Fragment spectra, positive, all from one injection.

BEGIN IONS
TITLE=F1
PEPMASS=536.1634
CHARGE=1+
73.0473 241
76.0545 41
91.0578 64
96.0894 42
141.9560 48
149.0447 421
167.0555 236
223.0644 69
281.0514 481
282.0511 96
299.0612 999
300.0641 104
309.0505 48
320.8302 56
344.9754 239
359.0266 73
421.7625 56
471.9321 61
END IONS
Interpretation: Unknown. Retention time: 14.5 min.

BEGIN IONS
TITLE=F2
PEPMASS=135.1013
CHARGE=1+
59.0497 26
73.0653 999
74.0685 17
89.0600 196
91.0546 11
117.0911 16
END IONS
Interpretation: The ion is C6H15O3+. Confidence 1.00. Retention time: 13.7 min.
Peak assignments: 73.0653 C4H9O+ (C2H6O2 lost) | 89.0600 C4H9O2+ (C2H6O lost)

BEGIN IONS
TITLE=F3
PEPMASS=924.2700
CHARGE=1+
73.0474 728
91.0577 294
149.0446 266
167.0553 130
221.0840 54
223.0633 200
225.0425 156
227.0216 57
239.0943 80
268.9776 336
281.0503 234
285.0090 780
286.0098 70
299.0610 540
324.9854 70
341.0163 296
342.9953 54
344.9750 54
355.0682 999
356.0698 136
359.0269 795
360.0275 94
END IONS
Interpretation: Not annotated. Retention time: 13.6 min.

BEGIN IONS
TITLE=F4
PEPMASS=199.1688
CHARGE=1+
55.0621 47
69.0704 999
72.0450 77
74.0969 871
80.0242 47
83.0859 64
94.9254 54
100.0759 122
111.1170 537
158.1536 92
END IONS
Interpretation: Ion C12H23O2+, likely [M+H]+ of C12H22O2; structure open. Confidence 0.97. Retention time: 14.1 min.
Peak assignments: 69.0704 C5H9+ | 83.0859 C6H11+ | 111.1170 C8H15+ (C4H8O2 lost)

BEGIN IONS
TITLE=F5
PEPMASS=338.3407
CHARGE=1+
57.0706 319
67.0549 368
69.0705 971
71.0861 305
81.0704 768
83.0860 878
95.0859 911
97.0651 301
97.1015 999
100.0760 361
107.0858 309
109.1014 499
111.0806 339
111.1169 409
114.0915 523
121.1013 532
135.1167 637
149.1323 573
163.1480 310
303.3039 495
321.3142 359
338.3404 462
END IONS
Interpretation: The ion is C22H44NO+. May be an in-source fragment. Confidence 1.00. Retention time: 13.6 min.
Peak assignments: 57.0706 C4H9+ | 67.0549 C5H7+ | 69.0705 C5H9+ | 71.0861 C5H11+ | 81.0704 C6H9+ | 83.0860 C6H11+ | 95.0859 C7H11+ | 97.0651 C6H9O+ | 97.1015 C7H13+ | 100.0760 C5H10NO+ | 107.0858 C8H11+ | 109.1014 C8H13+ | 111.0806 C7H11O+ | 111.1169 C8H15+ | 114.0915 C6H12NO+ | 121.1013 C9H13+ | 135.1167 C10H15+ | 149.1323 C11H17+ | 163.1480 C12H19+ | 303.3039 C22H39+ (H2O + NH3 lost) | 321.3142 C22H41O+ (NH3 lost) | 338.3404 C22H44NO+ precursor

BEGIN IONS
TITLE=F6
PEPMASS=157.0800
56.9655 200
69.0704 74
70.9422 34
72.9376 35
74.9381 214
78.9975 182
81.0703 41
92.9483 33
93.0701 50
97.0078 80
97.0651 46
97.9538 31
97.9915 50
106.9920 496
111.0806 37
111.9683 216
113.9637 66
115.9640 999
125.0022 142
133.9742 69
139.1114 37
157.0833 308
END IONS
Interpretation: Unassigned. Retention time: 14.5 min.

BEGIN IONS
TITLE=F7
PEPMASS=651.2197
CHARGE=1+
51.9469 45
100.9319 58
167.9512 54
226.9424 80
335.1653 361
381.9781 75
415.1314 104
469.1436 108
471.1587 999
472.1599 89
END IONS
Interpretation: Unknown. Retention time: 14.5 min.

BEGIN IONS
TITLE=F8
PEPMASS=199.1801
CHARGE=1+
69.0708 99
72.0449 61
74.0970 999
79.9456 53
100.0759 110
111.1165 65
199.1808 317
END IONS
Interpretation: Ion C11H23N2O+, likely [M+H]+ of C11H22N2O; structure open. Class: Organic carbonic acids and derivatives. Confidence 0.94. Retention time: 13.1 min.
Ranked candidates for C11H22N2O [M+H]+: 3-cyclohexyl-1,1-diethylurea, CCN(CC)C(=O)NC1CCCCC1 (0.20) | none of these (0.80)
Peak assignments: 69.0708 C5H9+ | 72.0449 C3H6NO+ | 74.0970 C4H12N+ | 100.0759 C5H10NO+ (C6H13N lost) | 111.1165 C8H15+ (C3H8N2O lost) | 199.1808 C11H23N2O+ precursor

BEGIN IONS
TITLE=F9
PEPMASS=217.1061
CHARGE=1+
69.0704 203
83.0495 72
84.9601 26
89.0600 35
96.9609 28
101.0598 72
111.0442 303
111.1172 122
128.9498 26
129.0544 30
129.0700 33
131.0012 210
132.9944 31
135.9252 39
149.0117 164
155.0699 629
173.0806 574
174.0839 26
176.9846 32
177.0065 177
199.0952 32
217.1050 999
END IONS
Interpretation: Unassigned. Retention time: 14.4 min.

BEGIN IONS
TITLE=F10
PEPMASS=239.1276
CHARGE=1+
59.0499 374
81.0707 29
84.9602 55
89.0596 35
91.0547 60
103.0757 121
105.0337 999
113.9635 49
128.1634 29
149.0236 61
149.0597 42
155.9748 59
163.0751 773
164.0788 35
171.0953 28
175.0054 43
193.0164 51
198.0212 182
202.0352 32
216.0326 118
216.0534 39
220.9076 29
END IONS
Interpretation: Ion C13H19O4+, likely [M+H]+ of C13H18O4; structure open. Confidence 0.96. Retention time: 14.6 min.
Ranked candidates for C13H18O4 [M+H]+: 2-[2-(2-methoxyethoxy)ethoxy]-1-phenylethanone, COCCOCCOCC(=O)c1ccccc1 (0.14) | 1-(2-hydroxypropoxy)propan-2-yl benzoate, CC(O)COCC(C)OC(=O)c1ccccc1 (0.09) | none of these (0.77)
Peak assignments: 59.0499 C3H7O+ | 91.0547 C7H7+ | 103.0757 C5H11O2+ | 105.0337 C7H5O+ | 149.0597 C9H9O2+ (C4H10O2 lost) | 163.0751 C10H11O2+ (C3H8O2 lost)

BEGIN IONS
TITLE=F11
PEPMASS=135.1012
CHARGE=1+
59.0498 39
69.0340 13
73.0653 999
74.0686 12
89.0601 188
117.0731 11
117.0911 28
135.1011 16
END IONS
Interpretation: The ion is C6H15O3+. Confidence 1.00. Retention time: 14.1 min.
Peak assignments: 73.0653 C4H9O+ (C2H6O2 lost) | 89.0601 C4H9O2+ (C2H6O lost) | 135.1011 C6H15O3+ precursor

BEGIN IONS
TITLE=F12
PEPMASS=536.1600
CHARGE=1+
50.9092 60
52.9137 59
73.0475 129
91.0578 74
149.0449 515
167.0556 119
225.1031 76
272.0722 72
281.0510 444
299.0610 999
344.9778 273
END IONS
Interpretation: Not annotated. Retention time: 13.3 min.

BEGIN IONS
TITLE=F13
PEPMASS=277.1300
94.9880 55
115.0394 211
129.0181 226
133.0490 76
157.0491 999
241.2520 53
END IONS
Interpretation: Not annotated. Retention time: 12.9 min.

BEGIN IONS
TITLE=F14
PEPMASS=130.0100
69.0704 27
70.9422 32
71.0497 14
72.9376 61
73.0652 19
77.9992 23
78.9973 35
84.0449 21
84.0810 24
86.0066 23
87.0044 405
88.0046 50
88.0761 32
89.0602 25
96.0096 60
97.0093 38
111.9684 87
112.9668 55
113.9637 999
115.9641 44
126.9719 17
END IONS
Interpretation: No confident match or formula. Retention time: 14.5 min.

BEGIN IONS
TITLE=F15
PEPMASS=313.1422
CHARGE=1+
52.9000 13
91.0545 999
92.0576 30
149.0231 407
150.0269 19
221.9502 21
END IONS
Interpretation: [M+H]+ of C19H20O4: Benzyl butyl phthalate, CCCCOC(=O)c1ccccc1C(=O)OCc1ccccc1, or an isomer much like it. Confidence 0.98. Retention time: 13.9 min.
Ranked candidates for C19H20O4 [M+H]+: Benzyl butyl phthalate, CCCCOC(=O)c1ccccc1C(=O)OCc1ccccc1 (0.48) | none of these (0.52)
Peak assignments: 91.0545 C7H7+ | 149.0231 C8H5O3+

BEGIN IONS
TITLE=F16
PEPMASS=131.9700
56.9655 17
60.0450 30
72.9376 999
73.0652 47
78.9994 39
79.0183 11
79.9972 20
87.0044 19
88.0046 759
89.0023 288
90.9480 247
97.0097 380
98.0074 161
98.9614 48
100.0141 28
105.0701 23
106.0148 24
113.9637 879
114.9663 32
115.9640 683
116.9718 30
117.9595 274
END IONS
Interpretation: Unassigned. Retention time: 14.6 min.

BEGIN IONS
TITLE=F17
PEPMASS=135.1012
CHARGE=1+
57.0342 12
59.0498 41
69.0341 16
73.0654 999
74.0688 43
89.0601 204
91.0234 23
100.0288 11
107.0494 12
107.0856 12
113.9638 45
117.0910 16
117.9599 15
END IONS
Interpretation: The ion is C6H15O3+. Confidence 1.00. Retention time: 14.4 min.
Peak assignments: 59.0498 C3H7O+ (C3H8O2 lost) | 73.0654 C4H9O+ (C2H6O2 lost) | 89.0601 C4H9O2+ (C2H6O lost)

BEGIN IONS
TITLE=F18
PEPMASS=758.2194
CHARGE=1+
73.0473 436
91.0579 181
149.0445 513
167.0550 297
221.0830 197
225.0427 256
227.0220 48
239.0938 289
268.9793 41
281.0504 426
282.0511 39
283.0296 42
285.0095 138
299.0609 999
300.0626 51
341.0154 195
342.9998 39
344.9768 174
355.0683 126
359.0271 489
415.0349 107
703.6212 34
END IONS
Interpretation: No confident match or formula. Retention time: 13.9 min.

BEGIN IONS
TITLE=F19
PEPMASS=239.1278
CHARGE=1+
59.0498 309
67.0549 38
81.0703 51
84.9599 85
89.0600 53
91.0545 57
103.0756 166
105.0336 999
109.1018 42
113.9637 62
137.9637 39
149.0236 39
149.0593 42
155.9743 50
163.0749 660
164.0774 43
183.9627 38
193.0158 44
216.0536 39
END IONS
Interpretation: Ion C13H19O4+, likely [M+H]+ of C13H18O4; structure open. Confidence 0.97. Retention time: 14.4 min.
Ranked candidates for C13H18O4 [M+H]+: 2-[2-(2-methoxyethoxy)ethoxy]-1-phenylethanone, COCCOCCOCC(=O)c1ccccc1 (0.14) | 1-(2-hydroxypropoxy)propan-2-yl benzoate, CC(O)COCC(C)OC(=O)c1ccccc1 (0.09) | none of these (0.77)
Peak assignments: 59.0498 C3H7O+ | 81.0703 C6H9+ | 89.0600 C4H9O2+ | 91.0545 C7H7+ | 103.0756 C5H11O2+ | 105.0336 C7H5O+ | 109.1018 C8H13+ | 149.0593 C9H9O2+ (C4H10O2 lost) | 163.0749 C10H11O2+ (C3H8O2 lost)

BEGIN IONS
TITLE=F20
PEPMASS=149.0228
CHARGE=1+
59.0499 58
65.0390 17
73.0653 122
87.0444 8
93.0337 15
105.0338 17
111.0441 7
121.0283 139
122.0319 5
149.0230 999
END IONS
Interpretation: The ion is C8H5O3+. May be an in-source fragment. Confidence 1.00. Retention time: 14.0 min.
Peak assignments: 65.0390 C5H5+ (C3O3 lost) | 93.0337 C6H5O+ (C2O2 lost) | 105.0338 C7H5O+ (CO2 lost) | 121.0283 C7H5O2+ (CO lost) | 149.0230 C8H5O3+ precursor

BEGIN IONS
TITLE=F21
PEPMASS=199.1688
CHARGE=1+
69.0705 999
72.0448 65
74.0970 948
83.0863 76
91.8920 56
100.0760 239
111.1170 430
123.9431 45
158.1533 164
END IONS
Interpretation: Ion C12H23O2+, likely [M+H]+ of C12H22O2; structure open. Confidence 0.97. Retention time: 13.9 min.
Peak assignments: 69.0705 C5H9+ | 83.0863 C6H11+ | 111.1170 C8H15+ (C4H8O2 lost)

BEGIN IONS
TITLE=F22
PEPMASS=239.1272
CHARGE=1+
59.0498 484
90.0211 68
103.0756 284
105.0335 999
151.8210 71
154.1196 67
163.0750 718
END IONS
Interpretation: Ion C13H19O4+, likely [M+H]+ of C13H18O4; structure open. Confidence 0.98. Retention time: 14.1 min.
Ranked candidates for C13H18O4 [M+H]+: 2-[2-(2-methoxyethoxy)ethoxy]-1-phenylethanone, COCCOCCOCC(=O)c1ccccc1 (0.14) | 1-(2-hydroxypropoxy)propan-2-yl benzoate, CC(O)COCC(C)OC(=O)c1ccccc1 (0.09) | none of these (0.77)
Peak assignments: 59.0498 C3H7O+ | 103.0756 C5H11O2+ | 105.0335 C7H5O+ | 163.0750 C10H11O2+ (C3H8O2 lost)

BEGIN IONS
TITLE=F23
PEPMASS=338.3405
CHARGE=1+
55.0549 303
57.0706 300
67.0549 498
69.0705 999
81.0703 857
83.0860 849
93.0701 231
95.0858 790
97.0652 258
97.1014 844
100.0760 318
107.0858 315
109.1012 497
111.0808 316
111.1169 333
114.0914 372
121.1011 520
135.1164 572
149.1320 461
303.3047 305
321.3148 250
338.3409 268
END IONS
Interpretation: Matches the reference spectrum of FA 22:1 amide: C22H43NO, ion [M+H]+. Retention time: 14.1 min.
Peak assignments: 55.0549 C4H7+ | 57.0706 C4H9+ | 67.0549 C5H7+ | 69.0705 C5H9+ | 81.0703 C6H9+ | 83.0860 C6H11+ | 93.0701 C7H9+ | 95.0858 C7H11+ | 97.0652 C6H9O+ | 97.1014 C7H13+ | 100.0760 C5H10NO+ | 107.0858 C8H11+ | 109.1012 C8H13+ | 111.0808 C7H11O+ | 111.1169 C8H15+ | 114.0914 C6H12NO+ | 121.1011 C9H13+ | 135.1164 C10H15+ | 149.1320 C11H17+ | 303.3047 C22H39+ (H2O + NH3 lost) | 321.3148 C22H41O+ (NH3 lost) | 338.3409 C22H44NO+ precursor

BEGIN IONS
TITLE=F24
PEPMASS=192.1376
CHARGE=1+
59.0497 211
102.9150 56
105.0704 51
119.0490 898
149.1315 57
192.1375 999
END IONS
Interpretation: The ion is C12H18NO+. Class: Benzene and substituted derivatives. Confidence 1.00. Retention time: 14.1 min.
Peak assignments: 59.0497 C3H7O+ | 105.0704 C8H9+ (C4H9NO lost) | 119.0490 C8H7O+ (C4H11N lost) | 149.1315 C11H17+ (HNCO lost) | 192.1375 C12H18NO+ precursor

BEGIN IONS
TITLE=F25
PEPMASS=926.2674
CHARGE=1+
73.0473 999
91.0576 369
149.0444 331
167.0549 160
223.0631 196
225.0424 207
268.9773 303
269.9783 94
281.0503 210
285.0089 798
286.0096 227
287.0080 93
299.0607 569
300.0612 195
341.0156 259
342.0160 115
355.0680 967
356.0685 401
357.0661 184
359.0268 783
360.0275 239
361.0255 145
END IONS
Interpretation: No confident match or formula. Retention time: 13.8 min.

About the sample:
The study covers: Bacteria, Fungi
Mass spectrometer: Q Exactive Plus
Preparation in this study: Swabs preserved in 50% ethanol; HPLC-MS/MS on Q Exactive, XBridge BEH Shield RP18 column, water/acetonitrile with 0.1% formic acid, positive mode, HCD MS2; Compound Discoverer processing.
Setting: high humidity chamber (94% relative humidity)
Material: building material coupon swab
Data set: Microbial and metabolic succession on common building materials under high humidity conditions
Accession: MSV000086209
